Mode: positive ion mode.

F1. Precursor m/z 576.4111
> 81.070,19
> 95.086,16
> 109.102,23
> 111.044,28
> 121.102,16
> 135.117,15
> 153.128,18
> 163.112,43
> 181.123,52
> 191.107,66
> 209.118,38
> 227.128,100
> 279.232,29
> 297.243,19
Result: Ion C30H58NO9+, likely [M+NH4]+ of C30H54O9; structure open. (p = 0.98). Observed at 4.9 min.
Peaks: 81.070: C6H9+; 95.086: C7H11+; 109.102: C8H13+; 111.044: C6H7O2+; 121.102: C9H13+; 135.117: C10H15+; 153.128: C10H17O+; 163.112: C11H15O+; 181.123: C11H17O2+; 191.107: C12H15O2+; 209.118: C12H17O3+; 227.128: C12H19O4+; 279.232: C18H31O2+; 297.243: C18H33O3+

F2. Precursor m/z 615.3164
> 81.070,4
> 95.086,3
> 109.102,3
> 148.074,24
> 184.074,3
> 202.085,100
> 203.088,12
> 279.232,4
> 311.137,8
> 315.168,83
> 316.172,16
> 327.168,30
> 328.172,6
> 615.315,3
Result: Ion C33H44N4NaO6+, likely [M+Na]+ of C33H44N4O6; structure open. (p = 0.96). Observed at 5.4 min.
Peaks: 148.074: C7H11NNaO+; 202.085: C10H13NNaO2+; 279.232: C18H31O2+; 615.315: precursor
Ranked candidates for C33H44N4O6 [M+Na]+: C=CC1=C(C)C(Cc2[nH]c(CC3=C(CCC(=O)O)C(C)C(=CC4NC(=O)C(C)C4CC)N3)c(CCC(=O)O)c2C)NC1=O (0.14); not listed (0.86)

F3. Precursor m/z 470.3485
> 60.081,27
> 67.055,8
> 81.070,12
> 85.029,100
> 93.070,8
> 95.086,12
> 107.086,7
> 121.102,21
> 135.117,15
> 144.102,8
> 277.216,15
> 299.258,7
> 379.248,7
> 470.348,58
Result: Lipid: CAR 19:2;O2 (C26H47NO6, [M+H]+). Observed at 5.0 min.
Peaks: 60.081: C3H10N+; 67.055: C5H7+; 81.070: C6H9+; 85.029: C4H5O2+; 93.070: C7H9+; 95.086: C7H11+; 107.086: C8H11+; 121.102: C9H13+; 135.117: C10H15+; 144.102: C7H14NO2+; 277.216: C18H29O2+; 299.258: C18H35O3+; 470.348: precursor

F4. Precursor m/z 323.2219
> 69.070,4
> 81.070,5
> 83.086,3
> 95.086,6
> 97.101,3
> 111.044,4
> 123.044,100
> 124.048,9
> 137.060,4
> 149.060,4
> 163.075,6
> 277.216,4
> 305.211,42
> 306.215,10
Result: Ion formula C19H31O4+; adduct and structure open. (p = 1.00). Observed at 4.9 min.
Peaks: 69.070: C5H9+; 81.070: C6H9+; 95.086: C7H11+; 123.044: C7H7O2+; 149.060: C9H9O2+; 163.075: C10H11O2+; 277.216: C18H29O2+ (CH2O2 lost); 305.211: C19H29O3+ (H2O lost)

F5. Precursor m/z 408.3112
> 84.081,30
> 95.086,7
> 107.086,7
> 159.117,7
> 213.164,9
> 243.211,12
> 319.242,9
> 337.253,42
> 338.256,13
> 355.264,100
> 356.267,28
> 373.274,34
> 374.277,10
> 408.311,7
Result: Ion formula C24H42NO4+; adduct and structure open. (p = 1.00). Observed at 5.0 min.
Peaks: 95.086: C7H11+; 107.086: C8H11+; 159.117: C12H15+; 213.164: C16H21+; 243.211: C18H27+; 319.242: C24H31+ (H11NO4 lost); 337.253: C24H33O+ (H9NO3 lost); 355.264: C24H35O2+ (2 H2O + NH3 lost); 373.274: C24H37O3+ (H2O + NH3 lost); 408.311: precursor

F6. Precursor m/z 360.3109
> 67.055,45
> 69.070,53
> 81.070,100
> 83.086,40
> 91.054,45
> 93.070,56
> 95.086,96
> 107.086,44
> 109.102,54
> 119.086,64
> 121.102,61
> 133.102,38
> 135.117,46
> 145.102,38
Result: Best ion formula, uncertain: C20H42NO4+. (p = 0.90). Observed at 5.2 min.
Peaks: 67.055: C5H7+; 69.070: C5H9+; 81.070: C6H9+; 83.086: C6H11+; 91.054: C7H7+; 93.070: C7H9+; 95.086: C7H11+; 107.086: C8H11+; 109.102: C8H13+; 119.086: C9H11+; 121.102: C9H13+; 133.102: C10H13+; 135.117: C10H15+; 145.102: C11H13+

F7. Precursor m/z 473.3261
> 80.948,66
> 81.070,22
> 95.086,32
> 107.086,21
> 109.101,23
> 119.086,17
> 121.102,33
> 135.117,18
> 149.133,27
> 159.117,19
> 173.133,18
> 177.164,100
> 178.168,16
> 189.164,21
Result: Ion C29H45O5+, likely [M+H]+ of C29H44O5; structure open. (p = 0.95). Observed at 4.9 min.
Peaks: 81.070: C6H9+; 95.086: C7H11+; 107.086: C8H11+; 109.101: C8H13+; 119.086: C9H11+; 121.102: C9H13+; 135.117: C10H15+; 149.133: C11H17+; 159.117: C12H15+; 173.133: C13H17+; 177.164: C13H21+; 189.164: C14H21+

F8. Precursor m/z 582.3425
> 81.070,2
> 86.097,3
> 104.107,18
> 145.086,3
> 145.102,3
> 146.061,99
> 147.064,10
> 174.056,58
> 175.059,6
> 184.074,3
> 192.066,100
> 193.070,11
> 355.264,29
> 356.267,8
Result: Ion C34H48NO7+, likely [M+H]+ of C34H47NO7; structure open. (p = 0.95). Observed at 5.0 min.
Peaks: 104.107: C5H14NO+; 146.061: C9H8NO+; 174.056: C10H8NO2+; 192.066: C10H10NO3+; 355.264: C24H35O2+
Ranked candidates for C34H47NO7 [M+H]+: CC(CCC(=O)O)C1CCC2C3C(O)CC4CC(OC(=O)CC5C(=O)Nc6ccccc65)CCC4(C)C3CC(O)C12C (in silico) (0.17); not listed (0.83)

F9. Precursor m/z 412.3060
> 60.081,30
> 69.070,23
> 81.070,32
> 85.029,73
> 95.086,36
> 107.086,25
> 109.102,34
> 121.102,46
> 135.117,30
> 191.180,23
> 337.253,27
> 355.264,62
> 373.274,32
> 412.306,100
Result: [M+H]+ of CAR 16:2;O, C23H41NO5 (rule-based lipid annotation). Observed at 4.8 min.
Peaks: 60.081: C3H10N+; 69.070: C5H9+; 81.070: C6H9+; 85.029: C4H5O2+; 95.086: C7H11+; 107.086: C8H11+; 109.102: C8H13+; 121.102: C9H13+; 135.117: C10H15+; 191.180: C14H23+; 412.306: precursor

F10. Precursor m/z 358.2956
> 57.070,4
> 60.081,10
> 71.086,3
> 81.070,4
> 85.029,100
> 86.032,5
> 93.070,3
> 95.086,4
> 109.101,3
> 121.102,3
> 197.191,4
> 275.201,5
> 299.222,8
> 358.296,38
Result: acylcarnitine; CAR 13:0; C20H39NO4; [M+H]+. The spectrum gives chain length, not branching or attachment site. Observed at 4.9 min.
Peaks: 60.081: C3H10N+; 81.070: C6H9+; 85.029: C4H5O2+; 95.086: C7H11+; 197.191: C13H25O+; 299.222: C17H31O4+ (C3H9N lost); 358.296: precursor

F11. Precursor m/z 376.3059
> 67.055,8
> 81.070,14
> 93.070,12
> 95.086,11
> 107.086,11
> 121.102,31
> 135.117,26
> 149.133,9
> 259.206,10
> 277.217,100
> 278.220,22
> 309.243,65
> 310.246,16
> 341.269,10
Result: Ion C20H42NO5+, likely [M+NH4]+ of C20H38O5; structure open. (p = 0.98). Observed at 5.3 min.
Peaks: 67.055: C5H7+; 81.070: C6H9+; 93.070: C7H9+; 95.086: C7H11+; 107.086: C8H11+; 121.102: C9H13+; 135.117: C10H15+; 149.133: C11H17+; 259.206: C18H27O+; 277.217: C18H29O2+ (C2H13NO3 lost); 309.243: C19H33O3+ (CH9NO2 lost); 341.269: C20H37O4+ (H2O + NH3 lost)

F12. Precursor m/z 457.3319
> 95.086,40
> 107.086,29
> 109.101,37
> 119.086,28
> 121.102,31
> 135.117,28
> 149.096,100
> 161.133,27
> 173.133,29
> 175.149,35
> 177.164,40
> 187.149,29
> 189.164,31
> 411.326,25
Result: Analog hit: Betulonic acid | C=C(C)C1CCC2(C(=O)O)CCC3(C)C(CCC4C5(C)CCC(=O)C(C)(C)C5CCC43C)C12 | [M+H]+ | delta +1.9793 | +O -CH2. That gives C29H44O4 ([M+H]+). The link is tentative. Observed at 5.2 min.
Peaks: 95.086: C7H11+; 107.086: C8H11+; 109.101: C8H13+; 119.086: C9H11+; 121.102: C9H13+; 135.117: C10H15+; 149.096: C10H13O+; 161.133: C12H17+; 173.133: C13H17+; 175.149: C13H19+; 177.164: C13H21+; 187.149: C14H19+; 189.164: C14H21+; 411.326: C28H43O2+ (CH2O2 lost)

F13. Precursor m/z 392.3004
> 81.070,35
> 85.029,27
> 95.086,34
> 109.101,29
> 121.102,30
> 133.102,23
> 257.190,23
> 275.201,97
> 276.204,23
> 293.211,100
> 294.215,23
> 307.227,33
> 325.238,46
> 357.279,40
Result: Ion C20H42NO6+, likely [M+NH4]+ of C20H38O6; structure open. (p = 0.98). Observed at 4.9 min.
Peaks: 81.070: C6H9+; 85.029: C4H5O2+; 95.086: C7H11+; 109.101: C8H13+; 121.102: C9H13+; 133.102: C10H13+; 275.201: C18H27O2+; 293.211: C18H29O3+ (C2H13NO3 lost); 307.227: C19H31O3+ (CH11NO3 lost); 325.238: C19H33O4+ (CH9NO2 lost)
Ranked candidates for C20H38O6 [M+NH4]+: Dimethyl (+/-)-phloionate, COC(=O)CCCCCCCC(O)C(O)CCCCCCCC(=O)OC (0.20); not listed (0.80)

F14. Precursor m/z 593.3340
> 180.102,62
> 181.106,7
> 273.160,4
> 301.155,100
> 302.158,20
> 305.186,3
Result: Ion formula C33H45N4O6+; adduct and structure open. (p = 1.00). Observed at 5.3 min.
Peaks: 180.102: C10H14NO2+; 301.155: C17H21N2O3+

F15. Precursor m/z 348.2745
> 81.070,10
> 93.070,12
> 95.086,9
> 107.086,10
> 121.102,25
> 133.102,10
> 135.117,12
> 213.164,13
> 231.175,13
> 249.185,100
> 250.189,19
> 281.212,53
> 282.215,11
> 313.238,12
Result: Ion C18H38NO5+, likely [M+NH4]+ of C18H34O5; structure open. Class: Fatty Acyls. (p = 0.96). Observed at 5.1 min.
Peaks: 81.070: C6H9+; 93.070: C7H9+; 95.086: C7H11+; 107.086: C8H11+; 121.102: C9H13+; 133.102: C10H13+; 135.117: C10H15+; 231.175: C16H23O+; 249.185: C16H25O2+ (C2H13NO3 lost); 281.212: C17H29O3+ (CH9NO2 lost); 313.238: C18H33O4+ (H2O + NH3 lost)
Ranked candidates for C18H34O5 [M+NH4]+: COC(=O)CCCCCCCC(O)CCCCCCC(=O)OC (in silico) (0.11); COC(=O)CCCCCCCCC(O)CCCCCC(=O)OC (in silico) (0.03); not listed (0.86)

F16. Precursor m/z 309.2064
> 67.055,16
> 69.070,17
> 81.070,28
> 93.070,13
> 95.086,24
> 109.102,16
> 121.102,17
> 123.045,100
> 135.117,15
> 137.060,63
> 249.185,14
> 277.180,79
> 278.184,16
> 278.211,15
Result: Ion formula C18H29O4+; adduct and structure open. (p = 0.99). Observed at 5.0 min.
Peaks: 67.055: C5H7+; 69.070: C5H9+; 81.070: C6H9+; 93.070: C7H9+; 95.086: C7H11+; 109.102: C8H13+; 121.102: C9H13+; 123.045: C7H7O2+; 135.117: C10H15+; 137.060: C8H9O2+; 249.185: C16H25O2+ (C2H4O2 lost); 277.180: C17H25O3+ (CH4O lost)

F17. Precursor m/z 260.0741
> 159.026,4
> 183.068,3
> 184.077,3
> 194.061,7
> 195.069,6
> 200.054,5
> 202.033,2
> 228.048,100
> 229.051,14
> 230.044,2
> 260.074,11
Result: Ion C14H14NO2S+, likely [M+H]+ of C14H13NO2S; structure open. (p = 0.82). Observed at 4.9 min.
Peaks: 159.026: C10H7S+; 194.061: C13H8NO+ (CH6OS lost); 200.054: C12H10NS+ (C2H4O2 lost); 228.048: C13H10NOS+ (CH4O lost); 260.074: precursor
Ranked candidates for C14H13NO2S [M+H]+: COC(=O)C1=CSC(C)c2c1[nH]c1ccccc21 (0.12); not listed (0.88)

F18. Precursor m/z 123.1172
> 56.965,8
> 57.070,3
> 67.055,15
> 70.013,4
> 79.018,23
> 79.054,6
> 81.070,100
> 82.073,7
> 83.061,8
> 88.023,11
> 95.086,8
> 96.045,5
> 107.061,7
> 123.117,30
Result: Ion formula C9H15+; adduct and structure open. (p = 1.00). Observed at 5.2 min.
Peaks: 67.055: C5H7+ (C4H8 lost); 79.054: C6H7+ (C3H8 lost); 81.070: C6H9+ (C3H6 lost); 95.086: C7H11+ (C2H4 lost); 123.117: precursor

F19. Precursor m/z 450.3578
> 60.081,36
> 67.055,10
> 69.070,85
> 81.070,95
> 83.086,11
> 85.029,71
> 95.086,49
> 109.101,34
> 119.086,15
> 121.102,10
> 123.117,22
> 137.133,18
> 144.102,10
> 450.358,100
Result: Ion formula C27H48NO4+; adduct and structure open. (p = 0.99). Observed at 5.2 min.
Peaks: 60.081: C3H10N+; 67.055: C5H7+; 69.070: C5H9+; 81.070: C6H9+; 83.086: C6H11+; 85.029: C4H5O2+; 95.086: C7H11+; 109.101: C8H13+; 119.086: C9H11+; 121.102: C9H13+; 123.117: C9H15+; 137.133: C10H17+; 144.102: C7H14NO2+; 450.358: precursor

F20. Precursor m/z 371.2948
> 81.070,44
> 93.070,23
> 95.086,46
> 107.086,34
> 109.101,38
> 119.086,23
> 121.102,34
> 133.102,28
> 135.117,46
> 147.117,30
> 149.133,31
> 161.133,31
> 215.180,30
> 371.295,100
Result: Ion formula C25H39O2+; adduct and structure open. Class: Steroids and steroid derivatives. (p = 1.00). Observed at 5.4 min.
Peaks: 81.070: C6H9+; 93.070: C7H9+; 95.086: C7H11+; 107.086: C8H11+; 109.101: C8H13+; 119.086: C9H11+; 121.102: C9H13+; 133.102: C10H13+; 135.117: C10H15+; 147.117: C11H15+; 149.133: C11H17+; 161.133: C12H17+; 215.180: C16H23+; 371.295: precursor

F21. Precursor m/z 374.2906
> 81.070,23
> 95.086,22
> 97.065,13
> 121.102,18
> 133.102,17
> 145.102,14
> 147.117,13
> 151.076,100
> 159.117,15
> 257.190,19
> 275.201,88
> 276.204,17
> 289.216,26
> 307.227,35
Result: Ion C20H40NO5+, likely [M+NH4]+ of C20H36O5; structure open. (p = 0.97). Observed at 5.2 min.
Peaks: 81.070: C6H9+; 95.086: C7H11+; 97.065: C6H9O+; 121.102: C9H13+; 133.102: C10H13+; 145.102: C11H13+; 147.117: C11H15+; 151.076: C9H11O2+; 159.117: C12H15+; 257.190: C18H25O+; 275.201: C18H27O2+ (C2H13NO3 lost); 289.216: C19H29O2+ (CH11NO3 lost); 307.227: C19H31O3+ (CH9NO2 lost)

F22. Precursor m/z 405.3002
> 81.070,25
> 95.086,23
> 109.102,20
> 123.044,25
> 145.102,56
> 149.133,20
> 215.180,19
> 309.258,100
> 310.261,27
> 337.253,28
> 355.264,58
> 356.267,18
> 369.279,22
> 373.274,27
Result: C25H40O4, [M+H]+: methyl (3alpha)-3-hydroxy-12-oxocholan-24-oate or an isomer (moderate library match). C1C(O)CCC2(C)C1CCC1C2CC(=O)C2(C)C(C(C)CCC(=O)OC)CCC12. Observed at 5.2 min.
Peaks: 81.070: C6H9+; 95.086: C7H11+; 109.102: C8H13+; 145.102: C11H13+; 149.133: C11H17+; 215.180: C16H23+; 309.258: C23H33+ (C2H8O4 lost); 337.253: C24H33O+ (CH8O3 lost); 355.264: C24H35O2+ (CH6O2 lost); 369.279: C25H37O2+ (2 H2O lost); 373.274: C24H37O3+ (CH4O lost)

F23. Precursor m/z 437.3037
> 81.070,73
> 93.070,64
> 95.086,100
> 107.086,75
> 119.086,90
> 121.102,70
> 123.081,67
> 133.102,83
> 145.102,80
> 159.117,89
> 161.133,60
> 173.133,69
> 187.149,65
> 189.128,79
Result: Level 3: related to the [M+H-H2O]+ ion of enoxolone, CC1(C(=O)O)CCC2(C)CCC3(C)C(=CC(=O)C4C5(C)CCC(O)C(C)(C)C5CCC43C)C2C1, with -CH4 (-16.0313 Da). Ion formula C29H41O3+. The link is tentative. Observed at 5.1 min.
Peaks: 81.070: C6H9+; 93.070: C7H9+; 95.086: C7H11+; 107.086: C8H11+; 119.086: C9H11+; 121.102: C9H13+; 133.102: C10H13+; 145.102: C11H13+; 159.117: C12H15+; 161.133: C12H17+; 173.133: C13H17+; 187.149: C14H19+

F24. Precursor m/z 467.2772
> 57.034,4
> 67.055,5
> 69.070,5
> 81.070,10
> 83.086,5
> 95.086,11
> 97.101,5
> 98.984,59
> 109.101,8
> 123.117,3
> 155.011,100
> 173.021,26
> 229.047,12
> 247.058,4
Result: Ion formula C22H44O8P+; adduct and structure open. (p = 0.99). Observed at 5.1 min.
Peaks: 57.034: C3H5O+; 67.055: C5H7+; 69.070: C5H9+; 81.070: C6H9+; 83.086: C6H11+; 95.086: C7H11+; 97.101: C7H13+; 98.984: H4O4P+; 109.101: C8H13+; 155.011: C3H8O5P+; 173.021: C3H10O6P+; 229.047: C6H14O7P+

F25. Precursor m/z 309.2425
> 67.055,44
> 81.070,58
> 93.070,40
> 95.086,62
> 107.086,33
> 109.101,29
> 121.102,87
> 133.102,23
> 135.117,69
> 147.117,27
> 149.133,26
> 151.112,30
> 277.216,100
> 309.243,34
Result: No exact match. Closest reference: FA 18:1;O methyl ester ([M+H-H2O]+ 295.2632), shifted by +13.9793 (+O -H2). Ion formula C19H33O3+. Suggests CH2 oxidized to a carbonyl. The link is tentative. Observed at 5.0 min.
Peaks: 67.055: C5H7+; 81.070: C6H9+; 93.070: C7H9+; 95.086: C7H11+; 107.086: C8H11+; 109.101: C8H13+; 121.102: C9H13+; 133.102: C10H13+; 135.117: C10H15+; 147.117: C11H15+; 149.133: C11H17+; 151.112: C10H15O+; 277.216: C18H29O2+ (CH4O lost); 309.243: precursor

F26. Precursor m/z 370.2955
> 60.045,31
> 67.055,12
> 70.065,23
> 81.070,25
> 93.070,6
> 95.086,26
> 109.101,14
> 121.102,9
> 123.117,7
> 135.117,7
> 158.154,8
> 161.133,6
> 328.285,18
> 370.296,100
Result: Best ion formula, uncertain: C21H40NO4+. (p = 0.57). Observed at 5.2 min.
Peaks: 60.045: C2H6NO+; 67.055: C5H7+; 70.065: C4H8N+; 81.070: C6H9+; 93.070: C7H9+; 95.086: C7H11+; 109.101: C8H13+; 121.102: C9H13+; 123.117: C9H15+; 135.117: C10H15+; 158.154: C9H20NO+; 161.133: C12H17+; 328.285: C19H38NO3+ (C2H2O lost); 370.296: precursor

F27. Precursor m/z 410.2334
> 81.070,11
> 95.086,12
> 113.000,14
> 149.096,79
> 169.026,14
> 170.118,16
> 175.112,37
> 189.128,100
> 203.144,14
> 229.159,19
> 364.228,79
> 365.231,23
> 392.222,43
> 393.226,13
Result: Ion formula C25H32NO4+; adduct and structure open. (p = 0.98). Observed at 5.1 min.
Peaks: 81.070: C6H9+; 95.086: C7H11+; 149.096: C10H13O+; 170.118: C9H16NO2+; 175.112: C12H15O+; 189.128: C13H17O+; 203.144: C14H19O+; 229.159: C16H21O+; 364.228: C24H30NO2+ (CH2O2 lost); 392.222: C25H30NO3+ (H2O lost)

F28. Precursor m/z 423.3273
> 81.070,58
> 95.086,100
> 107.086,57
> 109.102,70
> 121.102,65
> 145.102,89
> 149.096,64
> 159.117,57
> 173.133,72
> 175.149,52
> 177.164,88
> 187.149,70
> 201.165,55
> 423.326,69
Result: Ion formula C29H43O2+; adduct and structure open. (p = 0.92). Observed at 5.0 min.
Peaks: 81.070: C6H9+; 95.086: C7H11+; 107.086: C8H11+; 109.102: C8H13+; 121.102: C9H13+; 145.102: C11H13+; 149.096: C10H13O+; 159.117: C12H15+; 173.133: C13H17+; 175.149: C13H19+; 177.164: C13H21+; 187.149: C14H19+; 201.165: C15H21+; 423.326: precursor

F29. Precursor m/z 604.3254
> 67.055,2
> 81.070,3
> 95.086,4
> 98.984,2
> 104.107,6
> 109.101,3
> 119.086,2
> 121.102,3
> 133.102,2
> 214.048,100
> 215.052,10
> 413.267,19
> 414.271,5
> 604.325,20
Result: Ion C34H47NNaO7+, likely [M+Na]+ of C34H47NO7; structure open. Another ion of the same compound would help confirm this. (p = 0.91). Observed at 5.0 min.
Peaks: 95.086: C7H11+; 104.107: C5H14NO+; 214.048: C10H9NNaO3+; 413.267: C24H38NaO4+; 604.325: precursor

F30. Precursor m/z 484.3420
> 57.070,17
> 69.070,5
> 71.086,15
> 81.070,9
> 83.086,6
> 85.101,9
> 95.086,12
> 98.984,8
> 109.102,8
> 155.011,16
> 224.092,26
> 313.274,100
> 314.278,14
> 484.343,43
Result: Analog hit: LPE 16:0 | [M+H]+ | delta +30.0470 | +C2H6. Formula C23H50NO7P, [M+H]+. Treat the relationship as a lead only. Observed at 5.3 min.
Peaks: 57.070: C4H9+; 69.070: C5H9+; 71.086: C5H11+; 81.070: C6H9+; 83.086: C6H11+; 85.101: C6H13+; 95.086: C7H11+; 98.984: H4O4P+; 109.102: C8H13+; 155.011: C3H8O5P+; 313.274: C19H37O3+; 484.343: precursor

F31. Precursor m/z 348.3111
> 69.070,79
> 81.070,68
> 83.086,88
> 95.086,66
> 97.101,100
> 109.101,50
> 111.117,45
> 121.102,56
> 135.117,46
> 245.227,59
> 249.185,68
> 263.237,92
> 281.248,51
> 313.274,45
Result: Ion C19H42NO4+, likely [M+NH4]+ of C19H38O4; structure open. (p = 0.98). Observed at 5.1 min.
Peaks: 69.070: C5H9+; 81.070: C6H9+; 83.086: C6H11+; 95.086: C7H11+; 97.101: C7H13+; 109.101: C8H13+; 111.117: C8H15+; 121.102: C9H13+; 135.117: C10H15+; 245.227: C18H29+; 263.237: C18H31O+ (CH11NO3 lost); 281.248: C18H33O2+ (CH9NO2 lost); 313.274: C19H37O3+ (H2O + NH3 lost)
Ranked candidates for C19H38O4 [M+NH4]+: 9-hydroxy-10-methoxyoctadecanoic acid, CCCCCCCCC(OC)C(O)CCCCCCCC(=O)O (0.23); methyl 9,18-dihydroxyoctadecanoate, COC(=O)CCCCCCCC(O)CCCCCCCCCO (0.08); 10-hydroxy-9-methoxyoctadecanoic acid, CCCCCCCCC(O)C(CCCCCCCC(=O)O)OC (0.07); methyl 10,18-dihydroxyoctadecanoate, COC(=O)CCCCCCCCC(O)CCCCCCCCO (0.04); not listed (0.58)

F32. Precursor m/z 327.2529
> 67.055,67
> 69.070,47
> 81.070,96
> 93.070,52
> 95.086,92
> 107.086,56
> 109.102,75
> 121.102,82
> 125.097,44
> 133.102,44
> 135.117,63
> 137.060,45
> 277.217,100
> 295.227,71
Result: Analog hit: FA 18:1;O methyl ester | [M+H-H2O]+ | delta +31.9898 | +O2. Ion formula C19H35O4+. Most simply two more oxygens, position undetermined. The scaffold is a hypothesis. Observed at 5.0 min.
Peaks: 67.055: C5H7+; 69.070: C5H9+; 81.070: C6H9+; 93.070: C7H9+; 95.086: C7H11+; 107.086: C8H11+; 109.102: C8H13+; 121.102: C9H13+; 125.097: C8H13O+; 133.102: C10H13+; 135.117: C10H15+; 137.060: C8H9O2+; 277.217: C18H29O2+ (CH6O2 lost); 295.227: C18H31O3+ (CH4O lost)

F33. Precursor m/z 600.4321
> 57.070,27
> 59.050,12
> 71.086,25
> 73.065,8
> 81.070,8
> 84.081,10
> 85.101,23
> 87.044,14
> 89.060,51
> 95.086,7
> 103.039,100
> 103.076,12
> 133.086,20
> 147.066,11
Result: Ion C29H62NO11+, likely [M+NH4]+ of C29H58O11; structure open. (p = 0.95). Observed at 5.3 min.
Peaks: 57.070: C4H9+; 59.050: C3H7O+; 71.086: C5H11+; 73.065: C4H9O+; 81.070: C6H9+; 85.101: C6H13+; 87.044: C4H7O2+; 89.060: C4H9O2+; 95.086: C7H11+; 103.039: C4H7O3+; 103.076: C5H11O2+; 133.086: C6H13O3+; 147.066: C6H11O4+
Ranked candidates for C29H58O11 [M+NH4]+: CCCCCCCCCCCOCCOCCOCCOCCOCCOCCOCCOCCOCC(=O)O (in silico) (0.19); not listed (0.81)

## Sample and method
Organism: Mus musculus
Instrument: Q-Exactive
Preparation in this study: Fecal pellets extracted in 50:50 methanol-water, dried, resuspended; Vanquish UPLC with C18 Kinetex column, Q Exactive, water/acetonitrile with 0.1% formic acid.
Material: feces
Data set: assorted dataset
Accession: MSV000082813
